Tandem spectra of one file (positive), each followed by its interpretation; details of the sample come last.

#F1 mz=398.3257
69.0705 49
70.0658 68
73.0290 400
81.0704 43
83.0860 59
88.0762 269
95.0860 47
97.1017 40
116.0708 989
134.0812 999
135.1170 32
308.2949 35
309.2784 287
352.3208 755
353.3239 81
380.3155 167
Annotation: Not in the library, but it fragments like FA 18:1 amide of diethanolamine offset by +27.9949 = +CO. (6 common, 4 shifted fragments) So [M+H]+ of C23H43NO4. The scaffold is a hypothesis. RT 2503 s.
Peaks:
70.0658 C4H8N+
73.0290 C3H5O2+
88.0762 C4H10NO+
116.0708 C5H10NO2+
134.0812 C5H12NO3+
352.3208 C22H42NO2+ (CH2O2 lost)

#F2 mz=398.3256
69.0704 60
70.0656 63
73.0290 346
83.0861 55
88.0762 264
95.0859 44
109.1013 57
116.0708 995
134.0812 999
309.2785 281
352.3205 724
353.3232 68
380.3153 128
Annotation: Composition C23H44NO4+; not identified further. Likely class: Fatty Acyls. RT 2498 s.
Peaks:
69.0704 C5H9+
70.0656 C4H8N+
73.0290 C3H5O2+
83.0861 C6H11+
88.0762 C4H10NO+
95.0859 C7H11+
109.1013 C8H13+
116.0708 C5H10NO2+
134.0812 C5H12NO3+
309.2785 C20H37O2+ (C3H7NO2 lost)

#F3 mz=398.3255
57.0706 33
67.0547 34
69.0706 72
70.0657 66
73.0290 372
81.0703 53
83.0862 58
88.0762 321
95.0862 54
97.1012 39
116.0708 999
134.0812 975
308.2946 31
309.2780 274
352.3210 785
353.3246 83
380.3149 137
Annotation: Composition C23H44NO4+; not identified further. Likely class: Fatty Acyls. RT 2500 s.
Peaks:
69.0706 C5H9+
70.0657 C4H8N+
73.0290 C3H5O2+
81.0703 C6H9+
83.0862 C6H11+
88.0762 C4H10NO+
95.0862 C7H11+
116.0708 C5H10NO2+
134.0812 C5H12NO3+
352.3210 C22H42NO2+ (CH2O2 lost)

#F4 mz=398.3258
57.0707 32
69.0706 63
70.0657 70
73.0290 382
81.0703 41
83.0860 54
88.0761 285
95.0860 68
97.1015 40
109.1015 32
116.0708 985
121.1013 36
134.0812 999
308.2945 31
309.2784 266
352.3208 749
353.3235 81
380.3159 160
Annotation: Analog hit: FA 18:1 amide of homoserine | [M+H]+ | delta +14.0157 | +CH2. (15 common, 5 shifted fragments) Formula C23H43NO4, [M+H]+. The link is tentative. RT 2500 s.
Peaks:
57.0707 C4H9+
69.0706 C5H9+
70.0657 C4H8N+
81.0703 C6H9+
83.0860 C6H11+
88.0761 C4H10NO+
95.0860 C7H11+
97.1015 C7H13+
109.1015 C8H13+
116.0708 C5H10NO2+
121.1013 C9H13+
134.0812 C5H12NO3+
352.3208 C22H42NO2+ (CH2O2 lost)
380.3159 C23H42NO3+ (H2O lost)

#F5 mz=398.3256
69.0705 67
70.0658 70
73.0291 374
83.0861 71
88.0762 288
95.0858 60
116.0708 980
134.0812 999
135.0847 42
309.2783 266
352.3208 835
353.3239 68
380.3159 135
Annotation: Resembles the [M+H]+ spectrum of FA 18:1 amide of diethanolamine (m/z 370.3316); the precursor differs by +CO. (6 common, 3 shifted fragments) Formula C23H43NO4, [M+H]+. The link is tentative. RT 2505 s.
Peaks:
70.0658 C4H8N+
73.0291 C3H5O2+
88.0762 C4H10NO+
116.0708 C5H10NO2+
134.0812 C5H12NO3+
352.3208 C22H42NO2+ (CH2O2 lost)
380.3159 C23H42NO3+ (H2O lost)

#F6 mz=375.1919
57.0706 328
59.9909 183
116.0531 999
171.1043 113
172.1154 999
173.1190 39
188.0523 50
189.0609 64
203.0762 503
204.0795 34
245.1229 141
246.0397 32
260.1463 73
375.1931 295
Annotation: Unassigned. RT 2506 s.

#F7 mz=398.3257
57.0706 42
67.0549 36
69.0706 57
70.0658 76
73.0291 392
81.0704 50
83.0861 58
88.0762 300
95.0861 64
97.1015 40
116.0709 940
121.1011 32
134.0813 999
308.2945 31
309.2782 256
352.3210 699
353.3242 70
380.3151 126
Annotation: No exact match. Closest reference: FA 18:1 amide of diethanolamine ([M+H]+ 370.3316), shifted by +27.9949 (+CO). (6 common, 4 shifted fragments) That gives C23H43NO4 ([M+H]+). The scaffold is a hypothesis. RT 2506 s.
Peaks:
70.0658 C4H8N+
73.0291 C3H5O2+
88.0762 C4H10NO+
116.0709 C5H10NO2+
134.0813 C5H12NO3+
352.3210 C22H42NO2+ (CH2O2 lost)

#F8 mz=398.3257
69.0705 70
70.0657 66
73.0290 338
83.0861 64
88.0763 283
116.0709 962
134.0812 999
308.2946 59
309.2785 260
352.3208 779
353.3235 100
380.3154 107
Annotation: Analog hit: FA 18:1 amide of diethanolamine | [M+H]+ | delta +27.9949 | +CO. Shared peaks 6, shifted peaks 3. Formula C23H43NO4, [M+H]+. The formula is firmer than the structure. RT 2501 s.
Peaks:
70.0657 C4H8N+
73.0290 C3H5O2+
88.0763 C4H10NO+
116.0709 C5H10NO2+
134.0812 C5H12NO3+
309.2785 C20H37O2+ (C3H7NO2 lost)
352.3208 C22H42NO2+ (CH2O2 lost)

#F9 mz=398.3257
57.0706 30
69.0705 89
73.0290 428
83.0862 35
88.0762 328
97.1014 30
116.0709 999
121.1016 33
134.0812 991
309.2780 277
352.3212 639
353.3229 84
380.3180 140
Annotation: Composition C23H44NO4+; not identified further. RT 2502 s.
Peaks:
69.0705 C5H9+
73.0290 C3H5O2+
88.0762 C4H10NO+
116.0709 C5H10NO2+
134.0812 C5H12NO3+
352.3212 C22H42NO2+ (CH2O2 lost)
380.3180 C23H42NO3+ (H2O lost)

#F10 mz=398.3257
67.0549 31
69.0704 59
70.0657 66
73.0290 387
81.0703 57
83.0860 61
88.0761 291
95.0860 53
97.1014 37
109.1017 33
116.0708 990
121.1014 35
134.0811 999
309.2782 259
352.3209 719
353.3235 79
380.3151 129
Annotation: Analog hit: FA 18:1 amide of diethanolamine | [M+H]+ | delta +27.9949 | +CO. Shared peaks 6, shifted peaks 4. Likely C23H43NO4, observed as [M+H]+. The formula is firmer than the structure. RT 2503 s.
Peaks:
70.0657 C4H8N+
73.0290 C3H5O2+
88.0761 C4H10NO+
116.0708 C5H10NO2+
134.0811 C5H12NO3+
352.3209 C22H42NO2+ (CH2O2 lost)

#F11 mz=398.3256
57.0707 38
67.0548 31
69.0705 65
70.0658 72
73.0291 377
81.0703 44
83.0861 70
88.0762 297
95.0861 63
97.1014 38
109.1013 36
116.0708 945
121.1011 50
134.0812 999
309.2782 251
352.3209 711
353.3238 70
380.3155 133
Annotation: Composition C23H44NO4+; not identified further. Likely class: Fatty Acyls. RT 2504 s.
Peaks:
69.0705 C5H9+
70.0658 C4H8N+
73.0291 C3H5O2+
81.0703 C6H9+
83.0861 C6H11+
88.0762 C4H10NO+
95.0861 C7H11+
116.0708 C5H10NO2+
121.1011 C9H13+
134.0812 C5H12NO3+
352.3209 C22H42NO2+ (CH2O2 lost)

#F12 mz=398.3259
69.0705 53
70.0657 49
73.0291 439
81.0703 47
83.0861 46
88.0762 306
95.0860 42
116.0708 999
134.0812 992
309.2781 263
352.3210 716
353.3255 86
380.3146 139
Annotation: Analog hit: FA 18:1 amide of diethanolamine | [M+H]+ | delta +27.9949 | +CO. 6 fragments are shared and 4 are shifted. So [M+H]+ of C23H43NO4. The link is tentative. RT 2499 s.
Peaks:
70.0657 C4H8N+
73.0291 C3H5O2+
88.0762 C4H10NO+
116.0708 C5H10NO2+
134.0812 C5H12NO3+
352.3210 C22H42NO2+ (CH2O2 lost)

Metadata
Source given for the study: environmental samples
Method: carbonyl derivatization
Title: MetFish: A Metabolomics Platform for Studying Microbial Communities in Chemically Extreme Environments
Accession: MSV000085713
